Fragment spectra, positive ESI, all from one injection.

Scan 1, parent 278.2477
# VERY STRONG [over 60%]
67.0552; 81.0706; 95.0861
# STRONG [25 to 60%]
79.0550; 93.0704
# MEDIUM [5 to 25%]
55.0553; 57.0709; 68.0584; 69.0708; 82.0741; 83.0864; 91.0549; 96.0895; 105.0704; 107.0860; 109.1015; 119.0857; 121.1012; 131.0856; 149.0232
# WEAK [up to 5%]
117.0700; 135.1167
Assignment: Composition C18H32NO+; not identified further. Confidence 0.98. RT 11.4 min.
Peak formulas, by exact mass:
55.0553 = C4H7+
57.0709 = C4H9+
67.0552 = C5H7+
69.0708 = C5H9+
79.0550 = C6H7+ (C12H25NO lost)
81.0706 = C6H9+ (C12H23NO lost)
83.0864 = C6H11+ (C12H21NO lost)
91.0549 = C7H7+ (C11H25NO lost)
93.0704 = C7H9+ (C11H23NO lost)
95.0861 = C7H11+ (C11H21NO lost)
105.0704 = C8H9+ (C10H23NO lost)
107.0860 = C8H11+ (C10H21NO lost)
109.1015 = C8H13+ (C10H19NO lost)
117.0700 = C9H9+ (C9H23NO lost)
119.0857 = C9H11+ (C9H21NO lost)
121.1012 = C9H13+ (C9H19NO lost)
131.0856 = C10H11+ (C8H21NO lost)

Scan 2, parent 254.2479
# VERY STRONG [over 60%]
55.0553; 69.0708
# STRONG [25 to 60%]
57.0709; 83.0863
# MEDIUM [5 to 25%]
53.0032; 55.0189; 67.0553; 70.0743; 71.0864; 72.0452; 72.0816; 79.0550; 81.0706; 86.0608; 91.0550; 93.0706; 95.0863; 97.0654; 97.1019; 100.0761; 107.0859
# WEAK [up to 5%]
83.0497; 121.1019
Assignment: Composition C16H32NO+; not identified further. Confidence 1.00. RT 11.4 min.
Peak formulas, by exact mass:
53.0032 = C3HO+
55.0189 = C3H3O+ (C13H29N lost)
55.0553 = C4H7+ (C12H25NO lost)
57.0709 = C4H9+ (C12H23NO lost)
67.0553 = C5H7+ (C11H25NO lost)
69.0708 = C5H9+ (C11H23NO lost)
71.0864 = C5H11+ (C11H21NO lost)
72.0452 = C3H6NO+ (C13H26 lost)
72.0816 = C4H10N+ (C12H22O lost)
79.0550 = C6H7+ (C10H25NO lost)
81.0706 = C6H9+ (C10H23NO lost)
83.0497 = C5H7O+ (C11H25N lost)
83.0863 = C6H11+ (C10H21NO lost)
86.0608 = C4H8NO+ (C12H24 lost)
91.0550 = C7H7+ (C9H25NO lost)
93.0706 = C7H9+ (C9H23NO lost)
95.0863 = C7H11+ (C9H21NO lost)
97.0654 = C6H9O+ (C10H23N lost)
97.1019 = C7H13+ (C9H19NO lost)
100.0761 = C5H10NO+ (C11H22 lost)
107.0859 = C8H11+ (C8H21NO lost)
121.1019 = C9H13+ (C7H19NO lost)

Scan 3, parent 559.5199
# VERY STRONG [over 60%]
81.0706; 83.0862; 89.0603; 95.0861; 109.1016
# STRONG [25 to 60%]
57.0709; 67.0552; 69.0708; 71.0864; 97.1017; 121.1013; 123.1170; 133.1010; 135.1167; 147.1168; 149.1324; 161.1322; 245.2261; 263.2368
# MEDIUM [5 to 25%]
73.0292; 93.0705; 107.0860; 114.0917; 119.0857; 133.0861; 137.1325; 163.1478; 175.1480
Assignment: Composition C36H67N2O2+; not identified further. Confidence 0.95. RT 11.5 min.
Peak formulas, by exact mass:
57.0709 = C4H9+
67.0552 = C5H7+
69.0708 = C5H9+
71.0864 = C5H11+
73.0292 = C3H5O2+
81.0706 = C6H9+
83.0862 = C6H11+
93.0705 = C7H9+
95.0861 = C7H11+
97.1017 = C7H13+
107.0860 = C8H11+
109.1016 = C8H13+
114.0917 = C6H12NO+
119.0857 = C9H11+
121.1013 = C9H13+
123.1170 = C9H15+
133.1010 = C10H13+
137.1325 = C10H17+
147.1168 = C11H15+

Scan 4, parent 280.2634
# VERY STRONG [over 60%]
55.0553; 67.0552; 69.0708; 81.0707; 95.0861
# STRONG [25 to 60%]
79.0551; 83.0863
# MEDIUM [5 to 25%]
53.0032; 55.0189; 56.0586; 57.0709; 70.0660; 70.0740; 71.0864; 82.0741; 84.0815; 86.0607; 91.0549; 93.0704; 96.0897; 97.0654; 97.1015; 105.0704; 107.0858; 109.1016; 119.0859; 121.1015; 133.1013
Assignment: Composition C18H34NO+; not identified further. Likely class: Fatty Acyls. Confidence 1.00. RT 11.6 min.
Peak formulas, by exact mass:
53.0032 = C3HO+
55.0189 = C3H3O+
55.0553 = C4H7+
57.0709 = C4H9+
67.0552 = C5H7+
69.0708 = C5H9+
70.0660 = C4H8N+
71.0864 = C5H11+
79.0551 = C6H7+
81.0707 = C6H9+ (C12H25NO lost)
83.0863 = C6H11+ (C12H23NO lost)
84.0815 = C5H10N+ (C13H24O lost)
86.0607 = C4H8NO+ (C14H26 lost)
91.0549 = C7H7+ (C11H27NO lost)
93.0704 = C7H9+ (C11H25NO lost)
95.0861 = C7H11+ (C11H23NO lost)
97.0654 = C6H9O+ (C12H25N lost)
97.1015 = C7H13+ (C11H21NO lost)
105.0704 = C8H9+ (C10H25NO lost)
107.0858 = C8H11+ (C10H23NO lost)
109.1016 = C8H13+ (C10H21NO lost)
119.0859 = C9H11+ (C9H23NO lost)
121.1015 = C9H13+ (C9H21NO lost)
133.1013 = C10H13+ (C8H21NO lost)

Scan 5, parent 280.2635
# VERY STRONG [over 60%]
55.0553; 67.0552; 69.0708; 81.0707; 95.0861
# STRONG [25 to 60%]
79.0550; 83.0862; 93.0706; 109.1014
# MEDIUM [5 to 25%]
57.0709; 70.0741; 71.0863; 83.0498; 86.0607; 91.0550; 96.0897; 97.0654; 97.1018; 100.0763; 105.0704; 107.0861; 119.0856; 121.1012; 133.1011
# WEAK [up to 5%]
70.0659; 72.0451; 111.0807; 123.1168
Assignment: Composition C18H34NO+; not identified further. Likely class: Fatty Acyls. Possibly formed in the source. Confidence 1.00. RT 11.8 min.
Peak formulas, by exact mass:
55.0553 = C4H7+
57.0709 = C4H9+
67.0552 = C5H7+
69.0708 = C5H9+
70.0659 = C4H8N+
71.0863 = C5H11+
72.0451 = C3H6NO+
79.0550 = C6H7+
81.0707 = C6H9+ (C12H25NO lost)
83.0498 = C5H7O+ (C13H27N lost)
83.0862 = C6H11+ (C12H23NO lost)
86.0607 = C4H8NO+ (C14H26 lost)
91.0550 = C7H7+ (C11H27NO lost)
93.0706 = C7H9+ (C11H25NO lost)
95.0861 = C7H11+ (C11H23NO lost)
97.0654 = C6H9O+ (C12H25N lost)
97.1018 = C7H13+ (C11H21NO lost)
100.0763 = C5H10NO+ (C13H24 lost)
105.0704 = C8H9+ (C10H25NO lost)
107.0861 = C8H11+ (C10H23NO lost)
109.1014 = C8H13+ (C10H21NO lost)
111.0807 = C7H11O+ (C11H23N lost)
119.0856 = C9H11+ (C9H23NO lost)
121.1012 = C9H13+ (C9H21NO lost)
123.1168 = C9H15+ (C9H19NO lost)
133.1011 = C10H13+ (C8H21NO lost)

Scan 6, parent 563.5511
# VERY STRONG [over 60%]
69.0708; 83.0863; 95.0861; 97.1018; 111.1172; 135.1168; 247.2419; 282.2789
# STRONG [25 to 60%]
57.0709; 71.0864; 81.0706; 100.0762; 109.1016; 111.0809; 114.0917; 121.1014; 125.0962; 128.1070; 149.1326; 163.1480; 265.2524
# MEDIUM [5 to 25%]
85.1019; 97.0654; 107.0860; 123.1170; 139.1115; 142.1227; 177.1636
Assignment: Composition C36H71N2O2+; not identified further. Likely class: Fatty Acyls. Confidence 1.00. RT 11.8 min.
Peak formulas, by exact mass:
57.0709 = C4H9+
69.0708 = C5H9+
71.0864 = C5H11+
81.0706 = C6H9+
83.0863 = C6H11+
85.1019 = C6H13+
95.0861 = C7H11+
97.0654 = C6H9O+
97.1018 = C7H13+
100.0762 = C5H10NO+
107.0860 = C8H11+
109.1016 = C8H13+
111.0809 = C7H11O+
111.1172 = C8H15+
114.0917 = C6H12NO+
121.1014 = C9H13+
123.1170 = C9H15+
125.0962 = C8H13O+
128.1070 = C7H14NO+
135.1168 = C10H15+
142.1227 = C8H16NO+
149.1326 = C11H17+

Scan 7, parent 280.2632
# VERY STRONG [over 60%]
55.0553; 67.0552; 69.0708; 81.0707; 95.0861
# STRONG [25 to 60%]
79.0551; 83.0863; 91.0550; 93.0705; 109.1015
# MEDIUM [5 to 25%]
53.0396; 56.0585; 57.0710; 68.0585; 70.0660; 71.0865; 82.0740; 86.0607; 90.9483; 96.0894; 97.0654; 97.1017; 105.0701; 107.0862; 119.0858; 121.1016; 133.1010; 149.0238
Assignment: Composition C18H34NO+; not identified further. Likely class: Fatty Acyls. Possibly formed in the source. Confidence 1.00. RT 11.9 min.
Peak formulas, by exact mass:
53.0396 = C4H5+
55.0553 = C4H7+
57.0710 = C4H9+
67.0552 = C5H7+
69.0708 = C5H9+
70.0660 = C4H8N+
71.0865 = C5H11+
79.0551 = C6H7+
81.0707 = C6H9+ (C12H25NO lost)
83.0863 = C6H11+ (C12H23NO lost)
86.0607 = C4H8NO+ (C14H26 lost)
91.0550 = C7H7+ (C11H27NO lost)
93.0705 = C7H9+ (C11H25NO lost)
95.0861 = C7H11+ (C11H23NO lost)
97.0654 = C6H9O+ (C12H25N lost)
97.1017 = C7H13+ (C11H21NO lost)
105.0701 = C8H9+ (C10H25NO lost)
107.0862 = C8H11+ (C10H23NO lost)
109.1015 = C8H13+ (C10H21NO lost)
119.0858 = C9H11+ (C9H23NO lost)
121.1016 = C9H13+ (C9H21NO lost)

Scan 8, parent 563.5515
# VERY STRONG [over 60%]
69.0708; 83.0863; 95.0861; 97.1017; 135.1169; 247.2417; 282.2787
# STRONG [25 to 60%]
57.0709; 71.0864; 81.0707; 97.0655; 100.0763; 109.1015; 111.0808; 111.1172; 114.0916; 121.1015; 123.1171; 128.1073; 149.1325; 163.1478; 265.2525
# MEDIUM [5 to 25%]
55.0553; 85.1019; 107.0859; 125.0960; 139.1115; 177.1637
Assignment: Composition C36H71N2O2+; not identified further. Likely class: Fatty Acyls. Confidence 1.00. RT 12.0 min.
Peak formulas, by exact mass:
55.0553 = C4H7+
57.0709 = C4H9+
69.0708 = C5H9+
71.0864 = C5H11+
81.0707 = C6H9+
83.0863 = C6H11+
85.1019 = C6H13+
95.0861 = C7H11+
97.0655 = C6H9O+
97.1017 = C7H13+
100.0763 = C5H10NO+
107.0859 = C8H11+
109.1015 = C8H13+
111.0808 = C7H11O+
111.1172 = C8H15+
114.0916 = C6H12NO+
121.1015 = C9H13+
123.1171 = C9H15+
125.0960 = C8H13O+
128.1073 = C7H14NO+
135.1169 = C10H15+
149.1325 = C11H17+

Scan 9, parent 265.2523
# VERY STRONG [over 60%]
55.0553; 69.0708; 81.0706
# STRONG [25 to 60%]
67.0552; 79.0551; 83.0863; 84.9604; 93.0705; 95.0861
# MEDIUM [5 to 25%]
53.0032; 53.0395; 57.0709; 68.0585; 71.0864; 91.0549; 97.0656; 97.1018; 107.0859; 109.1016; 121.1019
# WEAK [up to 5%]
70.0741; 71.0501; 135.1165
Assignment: Composition C18H33O+; not identified further. Confidence 1.00. RT 12.0 min.
Peak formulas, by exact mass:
53.0032 = C3HO+
53.0395 = C4H5+
55.0553 = C4H7+
57.0709 = C4H9+
67.0552 = C5H7+ (C13H26O lost)
69.0708 = C5H9+ (C13H24O lost)
71.0501 = C4H7O+ (C14H26 lost)
71.0864 = C5H11+ (C13H22O lost)
79.0551 = C6H7+ (C12H26O lost)
81.0706 = C6H9+ (C12H24O lost)
83.0863 = C6H11+ (C12H22O lost)
91.0549 = C7H7+ (C11H26O lost)
93.0705 = C7H9+ (C11H24O lost)
95.0861 = C7H11+ (C11H22O lost)
97.0656 = C6H9O+ (C12H24 lost)
97.1018 = C7H13+ (C11H20O lost)
107.0859 = C8H11+ (C10H22O lost)
109.1016 = C8H13+ (C10H20O lost)
121.1019 = C9H13+ (C9H20O lost)

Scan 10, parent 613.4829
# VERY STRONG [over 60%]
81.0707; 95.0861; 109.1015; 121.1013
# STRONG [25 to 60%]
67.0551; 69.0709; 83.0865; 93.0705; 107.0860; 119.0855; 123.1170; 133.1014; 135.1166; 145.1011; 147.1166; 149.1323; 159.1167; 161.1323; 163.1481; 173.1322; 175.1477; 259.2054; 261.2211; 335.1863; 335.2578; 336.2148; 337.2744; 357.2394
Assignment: C39H65O5+; most likely C39H64O5 as [M+H]+. No structure assigned. Likely class: Glycerolipids. Confidence 0.95. RT 13.1 min.
Peak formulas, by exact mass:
67.0551 = C5H7+
69.0709 = C5H9+
81.0707 = C6H9+
83.0865 = C6H11+
93.0705 = C7H9+
95.0861 = C7H11+
107.0860 = C8H11+
109.1015 = C8H13+
119.0855 = C9H11+
121.1013 = C9H13+
123.1170 = C9H15+
133.1014 = C10H13+
335.1863 = C19H27O5+

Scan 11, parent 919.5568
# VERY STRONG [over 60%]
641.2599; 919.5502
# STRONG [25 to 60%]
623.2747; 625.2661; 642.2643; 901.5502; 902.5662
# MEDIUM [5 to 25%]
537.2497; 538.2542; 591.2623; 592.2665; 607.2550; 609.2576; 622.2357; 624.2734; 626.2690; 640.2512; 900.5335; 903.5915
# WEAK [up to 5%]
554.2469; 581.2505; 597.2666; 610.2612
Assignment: No confident match or formula. RT 13.2 min.

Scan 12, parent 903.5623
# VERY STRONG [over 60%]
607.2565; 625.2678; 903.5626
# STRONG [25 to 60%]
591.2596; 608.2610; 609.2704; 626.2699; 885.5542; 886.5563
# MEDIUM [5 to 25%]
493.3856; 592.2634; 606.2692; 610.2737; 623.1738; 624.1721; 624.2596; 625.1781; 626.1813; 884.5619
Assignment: Unknown. RT 13.4 min.

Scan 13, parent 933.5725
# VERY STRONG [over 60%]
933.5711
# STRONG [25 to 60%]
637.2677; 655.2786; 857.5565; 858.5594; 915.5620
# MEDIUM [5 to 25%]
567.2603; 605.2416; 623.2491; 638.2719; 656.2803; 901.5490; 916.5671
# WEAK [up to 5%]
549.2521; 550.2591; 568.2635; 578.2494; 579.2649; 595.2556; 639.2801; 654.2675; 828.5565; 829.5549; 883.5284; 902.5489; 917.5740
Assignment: Not annotated. RT 13.9 min.

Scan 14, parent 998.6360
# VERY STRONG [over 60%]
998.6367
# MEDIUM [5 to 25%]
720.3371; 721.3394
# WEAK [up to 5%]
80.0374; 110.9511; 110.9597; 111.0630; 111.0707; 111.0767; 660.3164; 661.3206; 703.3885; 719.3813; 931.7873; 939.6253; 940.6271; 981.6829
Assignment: Unassigned. RT 16.2 min.

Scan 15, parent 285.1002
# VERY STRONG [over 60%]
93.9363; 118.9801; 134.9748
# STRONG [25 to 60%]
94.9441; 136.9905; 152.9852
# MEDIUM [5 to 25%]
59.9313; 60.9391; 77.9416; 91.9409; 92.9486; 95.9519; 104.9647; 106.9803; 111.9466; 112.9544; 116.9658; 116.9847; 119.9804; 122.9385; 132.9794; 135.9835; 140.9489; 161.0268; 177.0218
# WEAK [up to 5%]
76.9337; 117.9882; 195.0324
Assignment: Unknown. RT 16.7 min.

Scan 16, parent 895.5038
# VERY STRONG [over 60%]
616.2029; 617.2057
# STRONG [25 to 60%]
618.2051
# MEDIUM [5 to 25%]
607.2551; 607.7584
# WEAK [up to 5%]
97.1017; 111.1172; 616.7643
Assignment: Unknown. RT 16.9 min.

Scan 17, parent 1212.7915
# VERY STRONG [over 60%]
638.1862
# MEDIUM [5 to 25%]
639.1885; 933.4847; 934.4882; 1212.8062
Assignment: Unassigned. RT 17.0 min.

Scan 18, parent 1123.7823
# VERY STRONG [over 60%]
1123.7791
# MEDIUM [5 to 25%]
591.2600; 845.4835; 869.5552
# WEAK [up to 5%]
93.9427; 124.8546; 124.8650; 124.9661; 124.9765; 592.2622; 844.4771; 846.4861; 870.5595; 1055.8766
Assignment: No annotation. RT 17.3 min.

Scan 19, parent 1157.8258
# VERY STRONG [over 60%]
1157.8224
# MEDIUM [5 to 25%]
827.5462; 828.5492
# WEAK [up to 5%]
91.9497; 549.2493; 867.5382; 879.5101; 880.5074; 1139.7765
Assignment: Unassigned. RT 17.3 min.

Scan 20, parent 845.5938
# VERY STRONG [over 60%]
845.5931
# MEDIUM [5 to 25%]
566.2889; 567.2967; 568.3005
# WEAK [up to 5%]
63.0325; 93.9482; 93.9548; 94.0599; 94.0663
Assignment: No annotation. RT 17.5 min.

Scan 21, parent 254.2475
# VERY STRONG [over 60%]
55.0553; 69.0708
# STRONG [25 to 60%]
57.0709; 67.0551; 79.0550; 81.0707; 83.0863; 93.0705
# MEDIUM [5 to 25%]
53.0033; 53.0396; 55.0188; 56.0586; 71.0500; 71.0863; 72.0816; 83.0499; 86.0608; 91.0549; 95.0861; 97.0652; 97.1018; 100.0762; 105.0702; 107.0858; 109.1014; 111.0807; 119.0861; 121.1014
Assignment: Composition C16H32NO+; not identified further. Confidence 1.00. RT 18.0 min.
Peak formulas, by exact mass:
53.0033 = C3HO+
53.0396 = C4H5+
55.0188 = C3H3O+ (C13H29N lost)
55.0553 = C4H7+ (C12H25NO lost)
57.0709 = C4H9+ (C12H23NO lost)
67.0551 = C5H7+ (C11H25NO lost)
69.0708 = C5H9+ (C11H23NO lost)
71.0500 = C4H7O+ (C12H25N lost)
71.0863 = C5H11+ (C11H21NO lost)
72.0816 = C4H10N+ (C12H22O lost)
79.0550 = C6H7+ (C10H25NO lost)
81.0707 = C6H9+ (C10H23NO lost)
83.0499 = C5H7O+ (C11H25N lost)
83.0863 = C6H11+ (C10H21NO lost)
86.0608 = C4H8NO+ (C12H24 lost)
91.0549 = C7H7+ (C9H25NO lost)
93.0705 = C7H9+ (C9H23NO lost)
95.0861 = C7H11+ (C9H21NO lost)
97.0652 = C6H9O+ (C10H23N lost)
97.1018 = C7H13+ (C9H19NO lost)
100.0762 = C5H10NO+ (C11H22 lost)
105.0702 = C8H9+ (C8H23NO lost)
107.0858 = C8H11+ (C8H21NO lost)
109.1014 = C8H13+ (C8H19NO lost)
111.0807 = C7H11O+ (C9H21N lost)
119.0861 = C9H11+ (C7H21NO lost)
121.1014 = C9H13+ (C7H19NO lost)

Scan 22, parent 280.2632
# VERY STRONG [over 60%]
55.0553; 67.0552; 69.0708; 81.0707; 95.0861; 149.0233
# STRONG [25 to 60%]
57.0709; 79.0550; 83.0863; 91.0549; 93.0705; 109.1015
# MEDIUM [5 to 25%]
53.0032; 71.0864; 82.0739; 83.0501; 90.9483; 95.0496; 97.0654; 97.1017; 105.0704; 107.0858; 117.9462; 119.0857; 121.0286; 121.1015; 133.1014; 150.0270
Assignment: Composition C18H34NO+; not identified further. Likely class: Fatty Acyls. Confidence 1.00. RT 18.0 min.
Peak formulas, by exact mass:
53.0032 = C3HO+
55.0553 = C4H7+
57.0709 = C4H9+
67.0552 = C5H7+
69.0708 = C5H9+
71.0864 = C5H11+
79.0550 = C6H7+
81.0707 = C6H9+ (C12H25NO lost)
83.0501 = C5H7O+ (C13H27N lost)
83.0863 = C6H11+ (C12H23NO lost)
91.0549 = C7H7+ (C11H27NO lost)
93.0705 = C7H9+ (C11H25NO lost)
95.0496 = C6H7O+ (C12H27N lost)
95.0861 = C7H11+ (C11H23NO lost)
97.0654 = C6H9O+ (C12H25N lost)
97.1017 = C7H13+ (C11H21NO lost)
105.0704 = C8H9+ (C10H25NO lost)
107.0858 = C8H11+ (C10H23NO lost)
109.1015 = C8H13+ (C10H21NO lost)
119.0857 = C9H11+ (C9H23NO lost)
121.1015 = C9H13+ (C9H21NO lost)
133.1014 = C10H13+ (C8H21NO lost)

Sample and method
Source: Desmonostoc muscorum
Instrument: Q Exactive Focus
Preparation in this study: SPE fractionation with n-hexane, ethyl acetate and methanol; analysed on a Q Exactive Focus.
Run details: material: cyanobacterial biomass extract; method: Q Exactive Focus; strain: LEGE 12446
Data set: Desmonostoc muscorum LEGE 12446
